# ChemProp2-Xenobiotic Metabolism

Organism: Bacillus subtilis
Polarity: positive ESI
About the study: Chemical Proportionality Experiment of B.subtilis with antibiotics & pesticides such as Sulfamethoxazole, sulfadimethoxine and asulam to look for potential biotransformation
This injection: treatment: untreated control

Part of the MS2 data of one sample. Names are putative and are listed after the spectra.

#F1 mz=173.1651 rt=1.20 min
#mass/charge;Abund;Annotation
60.0815;99;C3H10N+
86.0970;1000;C5H12N+ (C4H9NO lost)
90.9037;38;
91.0548;20;
93.0579;23;
95.0608;21;
131.9302;26;
149.9406;86;
173.1648;35;C9H21N2O+ precursor
#F2 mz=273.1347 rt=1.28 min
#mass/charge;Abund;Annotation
139.0869;21;
167.0818;31;
185.1073;217;C12H13N2+ (C2H4N2O2 lost)
195.0917;162;C13H11N2+ (CH6N2O2 lost)
212.1178;21;
228.1133;1000;C13H14N3O+ (CH3NO lost)
255.1123;106;
273.1347;901;C14H17N4O2+ precursor
#F3 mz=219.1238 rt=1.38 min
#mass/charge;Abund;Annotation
86.0605;27;
106.0652;23;
120.0810;284;C8H10N+ (C3H5N3O lost)
146.0962;36;
159.0665;80;C8H7N4+ (C3H8O lost)
160.0506;1000;C8H6N3O+ (C3H9N lost)
160.0757;35;
174.0913;24;
178.0614;23;
191.1180;20;
201.1153;44;
203.1426;21;
219.1237;126;C11H15N4O+ precursor
#F4 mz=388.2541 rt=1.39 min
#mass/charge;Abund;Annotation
69.9410;43;
74.0969;93;
87.0447;68;C4H7O2+
89.0602;1000;C4H9O2+ from *CCOCCO
90.9367;36;
108.8463;48;
133.0859;398;C6H13O3+ from *CCOCCOCCO
177.1121;112;C8H17O4+ from *CCOCCOCCOCCO
209.7660;42;
#F5 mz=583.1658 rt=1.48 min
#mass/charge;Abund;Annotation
91.0546;31;
101.8773;20;
158.9035;21;
160.1120;52;C11H14N+
187.1232;200;
215.1180;255;
243.1122;126;
295.0576;101;
323.0493;32;
341.0141;53;
341.0610;1000;
383.0107;22;
537.1631;105;C25H20F3N8O3+ (CH2O2 lost)
565.1568;206;C26H20F3N8O4+ (H2O lost)
#F6 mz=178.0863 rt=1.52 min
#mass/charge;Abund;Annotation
88.0220;31;
118.0653;58;
132.0446;123;C8H6NO+ (C2H6O lost)
132.0809;251;C9H10N+ (CH2O2 lost)
133.0646;21;C9H9O+ (CH3NO lost)
142.0654;38;C10H8N+ (2 H2O lost)
160.0757;1000;C10H10NO+ (H2O lost)
178.0860;625;C10H12NO2+ precursor
#F7 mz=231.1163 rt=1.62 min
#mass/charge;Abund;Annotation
72.0815;21;
83.0498;31;
84.0449;24;
84.0814;29;
91.0548;23;
99.0921;28;
101.0714;43;C4H9N2O+
113.0713;58;C5H9N2O+
127.0869;106;C6H11N2O+
138.0914;41;C8H12NO+ (C2H7NOS lost)
155.1180;193;C8H15N2O+ (C2H4OS lost)
183.1130;1000;C9H15N2O2+ (CH4S lost)
203.1179;29;
231.1138;43;
#F8 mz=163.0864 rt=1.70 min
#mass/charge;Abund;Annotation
80.9456;41;
116.9665;60;
136.0759;33;
139.9823;134;
145.0762;51;C9H9N2+ (H2O lost)
146.0251;25;
146.0601;1000;C9H8NO+ (NH3 lost)
163.0867;234;C9H11N2O+ precursor

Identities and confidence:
F1 (173.1651): Ion C9H21N2O+, likely [M+H]+ of C9H20N2O; structure open. Class: Carboxylic acids and derivatives.
F2 (273.1347): Best formula C14H16N4O2 as [M+H]+; not identified further.
F3 (219.1238): Ion C11H15N4O+, likely [M+H]+ of C11H14N4O; structure open.
F4 (388.2541): C16H34O9, seen as [M+NH4]+; assigned to Octaethylene glycol, OCCOCCOCCOCCOCCOCCOCCOCCO. Class: Organooxygen compounds.
Candidates for C16H34O9 [M+NH4]+, with the chance of each: Octaethylene glycol, OCCOCCOCCOCCOCCOCCOCCOCCO 0.90 | none of these 0.10
F5 (583.1658): Level 4: C26H22F3N8O5+.
F6 (178.0863): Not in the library, but it fragments like N-Methylanthranilic Acid (CNc1ccccc1C(=O)O) offset by +26.0157 = +C2H2. Likely C10H11NO2, observed as [M+H]+. The link is tentative.
F7 (231.1163): Ion formula C10H19N2O2S+; adduct and structure open. Class: Carboximidic acids and derivatives.
F8 (163.0864): Ion formula C9H11N2O+; adduct and structure open.
